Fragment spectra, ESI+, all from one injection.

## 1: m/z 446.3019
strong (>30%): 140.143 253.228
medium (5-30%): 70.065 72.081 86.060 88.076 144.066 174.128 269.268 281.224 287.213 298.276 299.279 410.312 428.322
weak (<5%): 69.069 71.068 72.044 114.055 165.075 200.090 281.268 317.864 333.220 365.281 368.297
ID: The ion is C25H40N3O4+. (p = 1.00). RT 8.7 min.
Fragment ions: 70.065: C4H8N+ | 72.044: C3H6NO+ | 72.081: C4H10N+ | 86.060: C4H8NO+ | 88.076: C4H10NO+ | 140.143: C9H18N+ | 144.066: C6H10NO3+ | 174.128: C12H16N+ | 253.228: C15H29N2O+

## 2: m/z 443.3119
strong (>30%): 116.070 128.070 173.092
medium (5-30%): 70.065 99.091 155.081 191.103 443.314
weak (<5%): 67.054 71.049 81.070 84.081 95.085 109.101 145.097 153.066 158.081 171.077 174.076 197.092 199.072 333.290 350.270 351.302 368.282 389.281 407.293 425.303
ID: C23H43N2O6+; most likely C23H42N2O6 as [M+H]+. No structure assigned. Likely class: Carboxylic acids and derivatives. (p = 0.98). RT 8.8 min.
Fragment ions: 70.065: C4H8N+ | 99.091: C5H11N2+ | 116.070: C5H10NO2+ | 128.070: C6H10NO2+ | 155.081: C7H11N2O2+ | 173.092: C7H13N2O3+ | 191.103: C7H15N2O4+ | 443.314: precursor

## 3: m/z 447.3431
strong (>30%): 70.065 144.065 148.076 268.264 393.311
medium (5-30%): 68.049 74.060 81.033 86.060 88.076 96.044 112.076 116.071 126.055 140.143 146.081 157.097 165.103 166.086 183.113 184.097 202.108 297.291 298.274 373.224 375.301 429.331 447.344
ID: C23H47N2O6+; most likely C23H46N2O6 as [M+H]+. No structure assigned. (p = 0.95). RT 8.8 min.
Fragment ions: 68.049: C4H6N+ | 70.065: C4H8N+ | 74.060: C3H8NO+ | 81.033: C5H5O+ | 86.060: C4H8NO+ | 88.076: C4H10NO+ | 96.044: C5H6NO+ | 112.076: C6H10NO+ | 116.071: C5H10NO2+ | 126.055: C6H8NO2+ | 140.143: C9H18N+ | 144.065: C6H10NO3+ | 146.081: C6H12NO3+ | 148.076: C9H10NO+ | 157.097: C7H13N2O2+ | 165.103: C9H13N2O+ | 166.086: C9H12NO2+ | 183.113: C9H15N2O2+ | 184.097: C9H14NO3+ | 202.108: C9H16NO4+ | 268.264: C17H34NO+ | 297.291: C18H37N2O+ | 298.274: C18H36NO2+ | 375.301: C23H39N2O2+ | 393.311: C23H41N2O3+ | 429.331: C23H45N2O5+ | 447.344: precursor

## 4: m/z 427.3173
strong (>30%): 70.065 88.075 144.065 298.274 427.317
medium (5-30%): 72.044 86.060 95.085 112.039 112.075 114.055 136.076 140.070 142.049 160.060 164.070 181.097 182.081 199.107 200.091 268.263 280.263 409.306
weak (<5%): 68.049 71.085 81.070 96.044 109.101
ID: Ion formula probably C23H43N2O5+. (p = 0.86). RT 8.8 min.
Fragment ions: 70.065: C4H8N+ | 71.085: C5H11+ | 72.044: C3H6NO+ | 81.070: C6H9+ | 86.060: C4H8NO+ | 88.075: C4H10NO+ | 95.085: C7H11+ | 96.044: C5H6NO+ | 112.039: C5H6NO2+ | 112.075: C6H10NO+ | 114.055: C5H8NO2+ | 136.076: C8H10NO+ | 140.070: C7H10NO2+ | 142.049: C6H8NO3+ | 144.065: C6H10NO3+ | 160.060: C6H10NO4+ | 164.070: C9H10NO2+ | 181.097: C9H13N2O2+ | 182.081: C9H12NO3+ | 199.107: C9H15N2O3+ | 200.091: C9H14NO4+ | 268.263: C17H34NO+ | 280.263: C18H34NO+ | 298.274: C18H36NO2+ | 409.306: C23H41N2O4+ | 427.317: precursor

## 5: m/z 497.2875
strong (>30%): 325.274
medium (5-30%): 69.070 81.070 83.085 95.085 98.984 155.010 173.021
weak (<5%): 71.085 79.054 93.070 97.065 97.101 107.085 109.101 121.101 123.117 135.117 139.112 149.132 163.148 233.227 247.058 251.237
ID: C23H46O9P+; most likely C23H45O9P as [M+H]+. No structure assigned. (p = 0.97). RT 8.8 min.
Fragment ions: 69.070: C5H9+ | 81.070: C6H9+ | 83.085: C6H11+ | 95.085: C7H11+ | 98.984: H4O4P+ | 121.101: C9H13+ | 135.117: C10H15+ | 155.010: C3H8O5P+ | 173.021: C3H10O6P+ | 325.274: C20H37O3+

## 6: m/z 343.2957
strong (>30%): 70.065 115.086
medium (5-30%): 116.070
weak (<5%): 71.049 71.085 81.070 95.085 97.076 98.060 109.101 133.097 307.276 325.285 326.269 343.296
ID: Formula C19H38N2O3, ion [M+H]+. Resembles Ornithine-C14:0 (C(CCN)C(NC(=O)CCCCCCCCCCCCC)C(=O)O) but not peak for peak; possibly an isomer. Chain isomers are possible. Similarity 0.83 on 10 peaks. RT 8.8 min.
Fragment ions: 70.065: C4H8N+ | 71.049: C4H7O+ | 71.085: C5H11+ | 81.070: C6H9+ | 95.085: C7H11+ | 97.076: C5H9N2+ | 98.060: C5H8NO+ | 109.101: C8H13+ | 115.086: C5H11N2O+ | 116.070: C5H10NO2+ | 133.097: C5H13N2O2+ | 326.269: C19H36NO3+ | 343.296: precursor

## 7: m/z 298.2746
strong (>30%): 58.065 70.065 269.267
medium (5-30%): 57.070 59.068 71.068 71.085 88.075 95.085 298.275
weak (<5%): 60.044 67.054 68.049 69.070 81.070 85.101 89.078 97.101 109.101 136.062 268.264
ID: The ion is C18H36NO2+. (p = 0.99). RT 8.8 min.
Fragment ions: 57.070: C4H9+ | 58.065: C3H8N+ | 70.065: C4H8N+ | 71.085: C5H11+ | 81.070: C6H9+ | 88.075: C4H10NO+ | 95.085: C7H11+ | 298.275: precursor

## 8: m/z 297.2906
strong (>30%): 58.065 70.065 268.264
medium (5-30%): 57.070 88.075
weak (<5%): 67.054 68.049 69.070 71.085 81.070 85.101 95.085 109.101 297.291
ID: The ion is C18H37N2O+. (p = 1.00). RT 8.9 min.
Fragment ions: 57.070: C4H9+ | 58.065: C3H8N+ | 70.065: C4H8N+ | 88.075: C4H10NO+ | 268.264: C17H34NO+ | 297.291: precursor

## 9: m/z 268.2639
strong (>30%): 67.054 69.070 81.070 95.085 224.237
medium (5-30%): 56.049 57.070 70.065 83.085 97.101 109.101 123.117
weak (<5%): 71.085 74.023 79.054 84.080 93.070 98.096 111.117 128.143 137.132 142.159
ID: The ion is C17H34NO+. (p = 0.95). RT 8.9 min.
Fragment ions: 56.049: C3H6N+ | 57.070: C4H9+ | 67.054: C5H7+ | 69.070: C5H9+ | 70.065: C4H8N+ | 81.070: C6H9+ | 83.085: C6H11+ | 84.080: C5H10N+ | 95.085: C7H11+ | 97.101: C7H13+ | 109.101: C8H13+ | 123.117: C9H15+ | 224.237: C15H30N+

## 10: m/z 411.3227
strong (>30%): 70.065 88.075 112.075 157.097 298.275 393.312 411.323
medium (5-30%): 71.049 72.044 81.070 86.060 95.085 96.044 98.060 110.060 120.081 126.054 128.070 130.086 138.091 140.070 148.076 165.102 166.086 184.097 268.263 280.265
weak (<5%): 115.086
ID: The ion is C23H43N2O4+. (p = 0.96). RT 8.9 min.
Fragment ions: 70.065: C4H8N+ | 71.049: C4H7O+ | 72.044: C3H6NO+ | 81.070: C6H9+ | 86.060: C4H8NO+ | 88.075: C4H10NO+ | 95.085: C7H11+ | 96.044: C5H6NO+ | 98.060: C5H8NO+ | 110.060: C6H8NO+ | 112.075: C6H10NO+ | 115.086: C5H11N2O+ | 120.081: C8H10N+ | 126.054: C6H8NO2+ | 128.070: C6H10NO2+ | 130.086: C6H12NO2+ | 138.091: C8H12NO+ | 140.070: C7H10NO2+ | 148.076: C9H10NO+ | 157.097: C7H13N2O2+ | 165.102: C9H13N2O+ | 166.086: C9H12NO2+ | 184.097: C9H14NO3+ | 268.263: C17H34NO+ | 280.265: C18H34NO+ | 298.275: C18H36NO2+ | 393.312: C23H41N2O3+ | 411.323: precursor

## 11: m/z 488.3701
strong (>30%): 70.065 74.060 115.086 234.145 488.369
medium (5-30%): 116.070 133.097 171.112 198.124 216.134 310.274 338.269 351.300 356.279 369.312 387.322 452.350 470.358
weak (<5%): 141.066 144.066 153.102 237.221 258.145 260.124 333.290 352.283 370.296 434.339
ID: C25H50N3O6+; most likely C25H49N3O6 as [M+H]+. No structure assigned. (p = 0.99). RT 8.9 min.
Candidates for C25H49N3O6 [M+H]+, with the chance of each: 0.23 CCCCCCCCCCCCCC(O)CC(=O)NC(C(=O)NC(CCCN)C(=O)O)C(C)O (in silico) | 0.77 other
Fragment ions: 70.065: C4H8N+ | 74.060: C3H8NO+ | 115.086: C5H11N2O+ | 116.070: C5H10NO2+ | 133.097: C5H13N2O2+ | 171.112: C8H15N2O2+ | 198.124: C9H16N3O2+ | 216.134: C9H18N3O3+ | 234.145: C9H20N3O4+ | 260.124: C10H18N3O5+ | 310.274: C19H36NO2+ | 338.269: C20H36NO3+ | 351.300: C21H39N2O2+ | 356.279: C20H38NO4+ | 369.312: C21H41N2O3+ | 387.322: C21H43N2O4+ | 452.350: C25H46N3O4+ | 470.358: C25H48N3O5+ | 488.369: precursor

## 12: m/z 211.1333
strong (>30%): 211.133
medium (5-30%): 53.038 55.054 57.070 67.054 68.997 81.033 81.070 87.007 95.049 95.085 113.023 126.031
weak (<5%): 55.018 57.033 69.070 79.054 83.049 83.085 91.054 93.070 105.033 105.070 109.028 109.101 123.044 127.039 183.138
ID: C12H19O3+; most likely C12H18O3 as [M+H]+. No structure assigned. Likely class: Pyrans. (p = 1.00). RT 8.9 min.
Candidates for C12H18O3 [M+H]+, with the chance of each: 0.26 4-hydroxy-6-heptylpyran-2-one, CCCCCCCc1cc(O)cc(=O)o1 | 0.74 other
Fragment ions: 53.038: C4H5+ | 55.018: C3H3O+ | 55.054: C4H7+ | 57.033: C3H5O+ | 57.070: C4H9+ | 67.054: C5H7+ | 68.997: C3HO2+ | 69.070: C5H9+ | 79.054: C6H7+ | 81.033: C5H5O+ | 81.070: C6H9+ | 83.049: C5H7O+ | 83.085: C6H11+ | 87.007: C3H3O3+ | 91.054: C7H7+ | 93.070: C7H9+ | 95.049: C6H7O+ | 95.085: C7H11+ | 105.033: C7H5O+ | 105.070: C8H9+ | 109.028: C6H5O2+ | 109.101: C8H13+ | 113.023: C5H5O3+ | 123.044: C7H7O2+ | 126.031: C6H6O3+• | 127.039: C6H7O3+ | 183.138: C11H19O2+ | 211.133: precursor

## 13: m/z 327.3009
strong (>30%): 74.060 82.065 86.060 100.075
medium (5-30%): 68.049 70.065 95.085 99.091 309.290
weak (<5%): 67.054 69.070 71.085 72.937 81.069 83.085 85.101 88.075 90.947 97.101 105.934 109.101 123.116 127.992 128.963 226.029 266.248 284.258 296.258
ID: C19H39N2O2+; most likely C19H38N2O2 as [M+H]+. No structure assigned. (p = 0.86). RT 9.0 min.
Fragment ions: 68.049: C4H6N+ | 70.065: C4H8N+ | 74.060: C3H8NO+ | 81.069: C6H9+ | 82.065: C5H8N+ | 86.060: C4H8NO+ | 95.085: C7H11+ | 99.091: C5H11N2+ | 100.075: C5H10NO+ | 309.290: C19H37N2O+

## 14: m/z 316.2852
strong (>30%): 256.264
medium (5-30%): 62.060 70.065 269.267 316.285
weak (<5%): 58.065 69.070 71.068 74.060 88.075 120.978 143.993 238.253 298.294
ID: C18H38NO3+; most likely C18H37NO3 as [M+H]+. No structure assigned. (p = 0.95). RT 9.0 min.
Fragment ions: 62.060: C2H8NO+ | 70.065: C4H8N+ | 74.060: C3H8NO+ | 256.264: C16H34NO+ | 316.285: precursor

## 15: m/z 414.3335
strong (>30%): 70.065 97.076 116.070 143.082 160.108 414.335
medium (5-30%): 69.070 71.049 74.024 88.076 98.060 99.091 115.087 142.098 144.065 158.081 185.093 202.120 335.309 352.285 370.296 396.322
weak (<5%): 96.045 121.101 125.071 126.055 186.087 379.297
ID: Ion formula probably C22H44N3O4+. (p = 0.51). RT 9.0 min.
Fragment ions: 69.070: C5H9+ | 70.065: C4H8N+ | 71.049: C4H7O+ | 74.024: C2H4NO2+ | 88.076: C4H10NO+ | 96.045: C5H6NO+ | 97.076: C5H9N2+ | 98.060: C5H8NO+ | 99.091: C5H11N2+ | 115.087: C5H11N2O+ | 116.070: C5H10NO2+ | 121.101: C9H13+ | 126.055: C6H8NO2+ | 142.098: C6H12N3O+ | 143.082: C6H11N2O2+ | 144.065: C6H10NO3+ | 158.081: C7H12NO3+ | 160.108: C6H14N3O2+ | 185.093: C8H13N2O3+ | 352.285: C21H38NO3+ | 370.296: C21H40NO4+ | 396.322: C22H42N3O3+ | 414.335: precursor

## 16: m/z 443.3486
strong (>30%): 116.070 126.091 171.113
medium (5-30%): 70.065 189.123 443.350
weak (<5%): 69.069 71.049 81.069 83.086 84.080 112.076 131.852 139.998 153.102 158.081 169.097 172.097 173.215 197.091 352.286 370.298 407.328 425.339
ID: Ion formula probably C24H47N2O5+. (p = 0.81). RT 9.1 min.
Fragment ions: 70.065: C4H8N+ | 116.070: C5H10NO2+ | 126.091: C7H12NO+ | 153.102: C8H13N2O+ | 158.081: C7H12NO3+ | 171.113: C8H15N2O2+ | 189.123: C8H17N2O3+ | 443.350: precursor

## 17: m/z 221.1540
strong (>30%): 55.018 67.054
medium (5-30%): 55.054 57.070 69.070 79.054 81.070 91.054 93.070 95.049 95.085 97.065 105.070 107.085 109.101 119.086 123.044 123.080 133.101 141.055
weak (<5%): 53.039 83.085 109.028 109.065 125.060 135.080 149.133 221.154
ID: The ion is C14H21O2+. (p = 1.00). RT 9.1 min.
Fragment ions: 55.018: C3H3O+ | 55.054: C4H7+ | 57.070: C4H9+ | 67.054: C5H7+ | 69.070: C5H9+ | 79.054: C6H7+ | 81.070: C6H9+ | 91.054: C7H7+ | 93.070: C7H9+ | 95.049: C6H7O+ | 95.085: C7H11+ | 97.065: C6H9O+ | 105.070: C8H9+ | 107.085: C8H11+ | 109.101: C8H13+ | 119.086: C9H11+ | 123.044: C7H7O2+ | 123.080: C8H11O+ | 133.101: C10H13+ | 135.080: C9H11O+ | 221.154: precursor

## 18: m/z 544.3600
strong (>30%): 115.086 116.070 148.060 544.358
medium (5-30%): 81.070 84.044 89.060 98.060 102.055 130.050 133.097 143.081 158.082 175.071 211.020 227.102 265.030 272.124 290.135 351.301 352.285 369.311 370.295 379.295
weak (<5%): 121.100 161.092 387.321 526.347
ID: C27H50N3O8+; most likely C27H49N3O8 as [M+H]+. No structure assigned. (p = 0.99). RT 9.1 min.
Fragment ions: 81.070: C6H9+ | 84.044: C4H6NO+ | 98.060: C5H8NO+ | 102.055: C4H8NO2+ | 115.086: C5H11N2O+ | 116.070: C5H10NO2+ | 121.100: C9H13+ | 130.050: C5H8NO3+ | 133.097: C5H13N2O2+ | 143.081: C6H11N2O2+ | 148.060: C5H10NO4+ | 158.082: C7H12NO3+ | 161.092: C6H13N2O3+ | 175.071: C6H11N2O4+ | 211.020: C4H7N2O8+ | 227.102: C10H15N2O4+ | 272.124: C11H18N3O5+ | 290.135: C11H20N3O6+ | 351.301: C21H39N2O2+ | 352.285: C21H38NO3+ | 369.311: C21H41N2O3+ | 370.295: C21H40NO4+ | 379.295: C22H39N2O3+ | 387.321: C21H43N2O4+ | 526.347: C27H48N3O7+ | 544.358: precursor

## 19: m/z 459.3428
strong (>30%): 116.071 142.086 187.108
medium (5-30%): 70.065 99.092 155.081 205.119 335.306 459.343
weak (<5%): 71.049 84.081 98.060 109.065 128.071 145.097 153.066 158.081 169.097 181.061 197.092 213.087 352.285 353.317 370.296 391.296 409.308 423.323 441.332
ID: C24H47N2O6+; most likely C24H46N2O6 as [M+H]+. No structure assigned. Likely class: Carboxylic acids and derivatives. (p = 0.99). RT 9.1 min.
Fragment ions: 70.065: C4H8N+ | 99.092: C5H11N2+ | 116.071: C5H10NO2+ | 142.086: C7H12NO2+ | 155.081: C7H11N2O2+ | 158.081: C7H12NO3+ | 169.097: C8H13N2O2+ | 187.108: C8H15N2O3+ | 205.119: C8H17N2O4+ | 335.306: C21H39N2O+ | 353.317: C21H41N2O2+ | 459.343: precursor

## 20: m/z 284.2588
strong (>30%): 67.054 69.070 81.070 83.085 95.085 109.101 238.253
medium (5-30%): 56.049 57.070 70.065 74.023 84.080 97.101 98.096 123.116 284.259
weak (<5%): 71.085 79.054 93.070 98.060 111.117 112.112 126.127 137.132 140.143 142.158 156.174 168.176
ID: C17H34NO2+; most likely C17H33NO2 as [M+H]+. No structure assigned. (p = 0.91). RT 9.1 min.
Candidates for C17H33NO2 [M+H]+, with the chance of each: 0.09 CCCCCCCCCCCC1CCCC(C(=O)O)N1 (in silico) | 0.08 CCCCCCC=CCCCCCCCC(N)C(=O)O (in silico) | 0.08 5-dodecylpyrrolidine-2-carboxylic acid, CCCCCCCCCCCCC1CCC(C(=O)O)N1 | 0.75 other
Fragment ions: 56.049: C3H6N+ | 57.070: C4H9+ | 67.054: C5H7+ | 69.070: C5H9+ | 70.065: C4H8N+ | 74.023: C2H4NO2+ | 81.070: C6H9+ | 83.085: C6H11+ | 84.080: C5H10N+ | 95.085: C7H11+ | 97.101: C7H13+ | 98.096: C6H12N+ | 109.101: C8H13+ | 123.116: C9H15+ | 238.253: C16H32N+ | 284.259: precursor

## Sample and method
Source: Burkholderia
Mass spectrometer: Orbitrap ID-X
Preparation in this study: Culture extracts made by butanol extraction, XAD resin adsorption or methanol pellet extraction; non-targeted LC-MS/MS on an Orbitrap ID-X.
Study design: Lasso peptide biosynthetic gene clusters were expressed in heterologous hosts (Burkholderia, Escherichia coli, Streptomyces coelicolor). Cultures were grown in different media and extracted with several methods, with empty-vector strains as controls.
Extract: butanol
Method: Orbitrap ID-X LC-MS/MS
Medium: M20
Dataset: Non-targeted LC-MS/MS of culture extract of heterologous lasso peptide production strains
